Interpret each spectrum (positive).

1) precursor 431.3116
strong (>30%): 145.0609 [C5H9N2O3+] 106.0499 [C3H8NO3+]
medium (5-30%): 326.2690 [C19H36NO3+ loss of C3H7NO3] 119.0856 [C9H11+] 298.2740 [C18H36NO2+ loss of C4H7NO4] 413.3008 [C22H41N2O5+ loss of H2O] 280.2632 [C18H34NO+ loss of C4H9NO5] 90.9766 60.0448 [C2H6NO+] 116.0343 [C4H6NO3+] 135.0805 [C9H11O+] 158.9639 163.0708 [C5H11N2O4+] 95.0854 [C7H11+]
ID: Ion C22H43N2O6+, likely [M+H]+ of C22H42N2O6; structure open. Class: Carboxylic acids and derivatives. Estimated probability 0.98. RT 322 s.
Ranked candidates for C22H42N2O6 [M+H]+: N-3-hydroxy-13-methyl-hexadecanoyl glycyl-serine, CC(C)CCCCCCCCCCCC(O)CC(=O)NCC(=O)NC(CO)C(=O)O (0.30) | CCCCCCCCCCCCCCC(O)CC(=O)NCC(=O)NC(CO)C(=O)O (in silico) (0.03) | CCCC(C)CCCCCCCCCC(O)CC(=O)NCC(=O)NC(CO)C(=O)O (0.03) | something else (0.64)

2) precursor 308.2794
strong (>30%): 89.0597 151.0967 [C6H15O4+ loss of C10H23N] 90.9766 133.0860 71.0858 [C5H11+]
medium (5-30%): 57.0703 [C4H9+] 85.1012 [C6H13+] 291.2531 [C16H35O4+ loss of NH3] 91.8901 171.9725 207.7740 221.1163 202.1532 182.1099
ID: Ion C16H38NO4+, likely [M+NH4]+ of C16H34O4; structure open. Class: Organooxygen compounds. Estimated probability 0.95. RT 326 s.
Ranked candidates for C16H34O4 [M+NH4]+: 2-[2-(2-decoxyethoxy)ethoxy]ethanol, CCCCCCCCCCOCCOCCOCCO (0.49) | 2-[2-[2-(8-methylnonoxy)ethoxy]ethoxy]ethanol, CC(C)CCCCCCCOCCOCCOCCO (0.14) | 2-[2-[2-(3-methylnonoxy)ethoxy]ethoxy]ethanol, CCCCCCC(C)CCOCCOCCOCCO (0.06) | 2-[2-[2-(7-methylnonoxy)ethoxy]ethoxy]ethanol, CCC(C)CCCCCCOCCOCCOCCO (0.04) | something else (0.27)

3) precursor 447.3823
strong (>30%): 149.0962 [C10H13O+] 189.1277 [C13H17O+]
medium (5-30%): 379.1764 175.1119 [C12H15O+] 95.0854 [C7H11+] 150.0993 177.0908 [C11H13O2+] 69.0701 [C5H9+] 90.9765 109.1012 [C8H13+] 203.1432 [C14H19O+] 81.0700 [C6H9+] 190.1306 165.0911 [C10H13O2+]
ID: Ion C29H51O3+, likely [M+H]+ of C29H50O3; structure open. Estimated probability 0.91. RT 320 s.
Ranked candidates for C29H50O3 [M+H]+: 13-hydroxy-alpha-tocopherol, Cc1c(C)c2c(c(C)c1O)CCC(C)(CCCC(C)CCCC(C)CCCC(C)CO)O2 (0.07) | Cc1c(C)c2c(c(C)c1O)CCC(C)(CCCC(C)CCCC(C)CCCC(C)(C)O)O2 (0.05) | Tocopherylquinone, CC1=C(C)C(=O)C(CCC(C)(O)CCCC(C)CCCC(C)CCCC(C)C)=C(C)C1=O (0.03) | something else (0.85)

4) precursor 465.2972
strong (>30%): 465.2969 [C28H42NaO4+ precursor] 149.0961 [C10H13O+]
medium (5-30%): 177.0911 [C11H13O2+] 81.0699 [C6H9+] 69.0701 [C5H9+] 189.1274 [C13H17O+] 75.0443 [C3H7O2+] 182.0813 315.2282 95.0854 [C7H11+] 137.0599 [C8H9O2+] 136.0758 191.1066 [C12H15O2+] 91.8902
ID: Ion C28H42NaO4+, likely [M+Na]+ of C28H42O4; structure open. Class: Prenol lipids. Another ion of the same compound would help confirm this. Estimated probability 0.92. RT 329 s.

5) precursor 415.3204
strong (>30%): 175.1118 [C12H15O+] 119.0857 [C9H11+] 135.0806 [C9H11O+] 415.3198 [C27H43O3+ precursor] 189.1278 [C13H17O+]
medium (5-30%): 109.1012 [C8H13+] 161.0959 [C11H13O+] 95.0856 [C7H11+] 81.0701 [C6H9+] 83.0857 [C6H11+] 69.0702 [C5H9+] 107.0858 [C8H11+] 85.0649 [C5H9O+] 161.1325 [C12H17+]
ID: The ion is C27H43O3+. Estimated probability 1.00. RT 320 s.

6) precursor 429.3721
strong (>30%): 149.0961 [C10H13O+] 189.1275 [C13H17O+]
medium (5-30%): 175.1119 [C12H15O+] 150.0994 203.1431 [C14H19O+] 190.1309 165.0910 [C10H13O2+]
weak (<5%): 69.0701 [C5H9+] 81.0699 [C6H9+] 95.0855 [C7H11+] 90.9766 83.0856 109.1013 226.9515
ID: The ion is C29H49O2+. Class: Prenol lipids. Estimated probability 1.00. RT 320 s.

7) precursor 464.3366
strong (>30%): 182.0814 [C9H12NO3+] 136.0759 [C8H10NO+] 165.0547 [C9H9O3+]
medium (5-30%): 149.0962 [C10H13O+] 189.1275 [C13H17O+] 183.0846
weak (<5%): 69.0701 [C5H9+] 446.3266 [C27H44NO4+ loss of H2O] 137.0793 166.0581 95.0854 [C7H11+] 147.0442 81.0700 135.1170
ID: Ion C27H46NO5+, likely [M+H]+ of C27H45NO5; structure open. Class: Carboxylic acids and derivatives. Estimated probability 0.99. RT 328 s.

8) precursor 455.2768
strong (>30%): 155.0104 [C3H8O5P+] 98.9841 [H4O4P+]
medium (5-30%): 165.0911 [C10H13O2+] 229.0469 [C6H14O7P+] 173.0212 [C3H10O6P+] 83.0856 [C6H11+] 95.0855 [C7H11+] 109.1013 [C8H13+] 89.0597 [C4H9O2+] 71.0858 [C5H11+] 57.0703 [C4H9+] 69.0702 [C5H9+] 81.0700 [C6H9+] 97.1011 [C7H13+]
ID: The ion is C21H44O8P+. Estimated probability 0.98. RT 327 s.

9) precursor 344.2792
strong (>30%): 76.0394 [C2H6NO2+] 90.9765 303.2410 89.0597 133.0862
medium (5-30%): 326.2686 [C19H36NO3+ loss of H2O] 95.0854 [C7H11+] 81.0699 [C6H9+] 69.0702 [C5H9+] 83.0856 [C6H11+] 121.1012 [C9H13+] 327.2024 91.8922 97.1014 [C7H13+]
ID: The ion is C19H38NO4+. Class: Carboxylic acids and derivatives. Estimated probability 1.00. RT 349 s.

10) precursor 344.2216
strong (>30%): 135.0442 [C8H7O2+] 86.0965 [C5H12N+] 344.2217 [C21H30NO3+ precursor]
medium (5-30%): 112.0757 [C6H10NO+] 84.0808 [C5H10N+ tetrahydropyridinium (piperidine type)] 98.0964 [C6H12N+] 222.1852 [C14H24NO+ loss of C7H6O2] 136.0476 69.0702 [C5H9+]
weak (<5%): 87.0998 90.9765 163.0752 [C10H11O2+ loss of C11H19NO]
ID: Neutral formula C21H29NO3 ([M+H]+); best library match Piperolein B, SMILES O=C(CCCCCCC=Cc1ccc2c(c1)OCO2)N1CCCCC1. Isomers are not excluded. RT 341 s.

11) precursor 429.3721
strong (>30%): 149.0961 [C10H13O+]
medium (5-30%): 115.0366 90.9766 150.0994 151.0754 [C9H11O2+] 158.9640 226.9512 311.2940 [C20H39O2+ loss of C9H10]
weak (<5%): 85.0285 81.0700 69.0701 95.0854 57.0703
ID: The ion is C29H49O2+. Estimated probability 0.92. RT 348 s.
Ranked candidates for C29H48O2 [M+H]+: CC(=CCCC(C)CCCC1(C)CCc2c(C)c(O)c(C)c(C)c2O1)CCCC(C)C (0.10) | Cc1cc(C)c2c(c1C)OC(C)(CCCC(C)CCCC(C)CCCC1(C)CO1)CC2 (in silico) (0.03) | something else (0.87)

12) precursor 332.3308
strong (>30%): 332.3309 [C23H42N+ precursor] 91.0542 [C7H7+] 150.0585 104.0528 240.2683 [C16H34N+ loss of C7H8]
medium (5-30%): 58.0655 [C3H8N+] 133.0318 56.0499 [C3H6N+] 149.0599 293.2080 128.9536 81.0700 [C6H9+] 241.2715
weak (<5%): 92.0574
ID: The ion is C23H42N+. Class: Benzene and substituted derivatives. Estimated probability 1.00. RT 331 s.

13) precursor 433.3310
strong (>30%): 273.2211 [C19H29O+ loss of C8H16O3]
medium (5-30%): 255.2105 [C19H27+ loss of C8H18O4] 161.1324 [C12H17+] 274.2244 415.3203 [C27H43O3+ loss of H2O] 150.0584 433.3307 [C27H45O4+ precursor] 85.0648 [C5H9O+] 147.1169 [C11H15+] 357.2787 [C24H37O2+ loss of C3H8O2] 113.0597 [C6H9O2+]
weak (<5%): 256.2140 416.3241 159.1168 [C12H15+]
ID: Ion C27H45O4+, likely [M+H]+ of C27H44O4; structure open. Estimated probability 0.96. RT 344 s.

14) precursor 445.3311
strong (>30%): 151.0754 [C9H11O2+] 191.1067 [C12H15O2+]
medium (5-30%): 152.0787 149.0959 [C10H13O+] 192.1104 81.0701 [C6H9+] 205.1228 [C13H17O2+] 90.9768 177.0914 [C11H13O2+]
weak (<5%): 189.1279 [C13H17O+] 427.3216 [C28H43O3+ loss of H2O] 69.0702 [C5H9+] 109.1014 277.2526
ID: The ion is C28H45O4+. Estimated probability 1.00. RT 334 s.

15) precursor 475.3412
strong (>30%): 165.0911 [C10H13O2+]
medium (5-30%): 149.0964 [C10H13O+] 121.1016 [C9H13+] 109.1013 [C8H13+] 235.1333 [C14H19O3+] 205.1228 [C13H17O2+] 151.0756 [C9H11O2+] 189.1279 [C13H17O+] 81.0701 [C6H9+] 135.1173 [C10H15+] 90.9767 119.0859 [C9H11+] 95.0857 [C7H11+] 91.8904
ID: The ion is C29H47O5+. Estimated probability 0.96. RT 319 s.

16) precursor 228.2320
strong (>30%): 228.2321 [C14H30NO+ precursor]
medium (5-30%): 60.0448 [C2H6NO+ loss of C12H24]
weak (<5%): 163.9649 57.0703 [C4H9+ loss of C10H21NO] 116.9518 71.0857 [C5H11+ loss of C9H19NO] 90.9766 119.9753 145.9544 95.0855 [C7H11+ loss of C7H19NO] 117.9596 85.1012 [C6H13+ loss of C8H17NO] 118.9675 175.1478
ID: Ion C14H30NO+, likely [M+H]+ of C14H29NO; structure open. Estimated probability 0.93. RT 344 s.
Ranked candidates for C14H29NO [M+H]+: N-dodecylacetamide, CCCCCCCCCCCCNC(C)=O (0.36) | something else (0.64)

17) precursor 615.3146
strong (>30%): 202.0840 [C10H13NNaO2+] 315.1675 148.0733 [C7H11NNaO+]
medium (5-30%): 327.1677 [C17H24N2NaO3+] 316.1714 203.0874 311.1359
weak (<5%): 184.0736 [C10H11NNaO+] 328.1696 91.8921 103.0389 343.2217 283.1768 89.0597
ID: Ion C33H44N4NaO6+, likely [M+Na]+ of C33H44N4O6; structure open. Estimated probability 0.97. RT 339 s.
Ranked candidates for C33H44N4O6 [M+Na]+: C=CC1=C(C)C(Cc2[nH]c(CC3=C(CCC(=O)O)C(C)C(=CC4NC(=O)C(C)C4CC)N3)c(CCC(=O)O)c2C)NC1=O (0.14) | something else (0.86)

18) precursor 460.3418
strong (>30%): 151.0755 [C9H11O2+] 165.0911 [C10H13O2+] 119.0857 [C9H11+] 191.1068 [C12H15O2+]
medium (5-30%): 205.1223 [C13H17O2+] 81.0699 [C6H9+] 109.1012 [C8H13+] 95.0854 [C7H11+] 135.0805 [C9H11O+] 69.0702 [C5H9+] 107.0855 [C8H11+] 93.0698 [C7H9+] 149.0963 [C10H13O+] 135.1169 [C10H15+]
ID: The ion is C28H46NO4+. Estimated probability 1.00. RT 330 s.

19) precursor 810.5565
strong (>30%): 89.0597 [C4H9O2+] 133.0861 [C6H13O3+] 85.1012 [C6H13+]
medium (5-30%): 71.0857 [C5H11+] 87.0441 [C4H7O2+] 57.0703 [C4H9+] 247.2055 [C17H27O+] 291.2318 [C19H31O2+] 131.0704 [C6H11O3+] 121.0649 [C8H9O+] 91.8909 147.0808 [C10H11O+] 177.1128 [C8H17O4+] 165.0913 [C10H13O2+]
ID: Ion C41H80NO14+, likely [M+NH4]+ of C41H76O14; structure open. Estimated probability 0.96. RT 343 s.
Ranked candidates for C41H76O14 [M+NH4]+: CCCCCCCCCc1ccc(OCCOCCOCCOCCOCCOCCOCCOCCOCCOCCOCCOCCOCCO)cc1 (0.44) | CCCCCC(C)(CC)c1ccc(OCCOCCOCCOCCOCCOCCOCCOCCOCCOCCOCCOCCOCCO)cc1 (0.04) | CCCCCCC(C)(C)c1ccc(OCCOCCOCCOCCOCCOCCOCCOCCOCCOCCOCCOCCOCCO)cc1 (0.04) | CCC(C)CCC(CC)c1ccc(OCCOCCOCCOCCOCCOCCOCCOCCOCCOCCOCCOCCOCCO)cc1 (0.03) | something else (0.45)

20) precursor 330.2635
strong (>30%): 76.0395 [C2H6NO2+]
medium (5-30%): 312.2530 [C18H34NO3+ loss of H2O] 121.1013 [C9H13+] 135.1169 [C10H15+ loss of C8H21NO4] 83.0856 [C6H11+] 97.1012 [C7H13+] 81.0700 [C6H9+] 69.0701 [C5H9+] 95.0854 [C7H11+] 219.2106 [C16H27+ loss of C2H9NO4] 57.0703 [C4H9+] 67.0545 [C5H7+] 107.0855 [C8H11+] 237.2212 [C16H29O+ loss of C2H7NO3]
ID: 3-hydroxyhexadecanoyl glycine, C18H35NO4, [M+H]+, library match (level 2). SMILES CCCCCCCCCCCCCC(O)CC(=O)NCC(=O)O The spectrum does not place double bonds or branches. RT 334 s.

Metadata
Organism: Homo sapiens
Instrument: Q Exactive
Preparation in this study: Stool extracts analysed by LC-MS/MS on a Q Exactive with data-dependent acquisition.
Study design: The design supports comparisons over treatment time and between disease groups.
Clinical group: Crohn's disease
Material: feces
Time: week 4
Study: Untargeted Metabolomics Samples UCSD
Keywords: untargeted metabolomics, LCMS
Repository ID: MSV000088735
